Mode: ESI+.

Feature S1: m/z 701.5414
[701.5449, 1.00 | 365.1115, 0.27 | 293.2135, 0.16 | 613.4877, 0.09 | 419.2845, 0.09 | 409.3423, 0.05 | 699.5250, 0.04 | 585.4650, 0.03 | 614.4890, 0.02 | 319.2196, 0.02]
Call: Unassigned. tR 11.7 min.

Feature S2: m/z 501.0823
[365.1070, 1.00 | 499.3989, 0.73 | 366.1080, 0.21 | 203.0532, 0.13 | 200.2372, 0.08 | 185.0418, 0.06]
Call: Unknown. tR 12.9 min.

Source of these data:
Source given for the study: food metagenome
Mass spectrometer: maXis
Extract: ethanol
Method: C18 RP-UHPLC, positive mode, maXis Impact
Study: GFOP - Food - Plate8 normalLQ
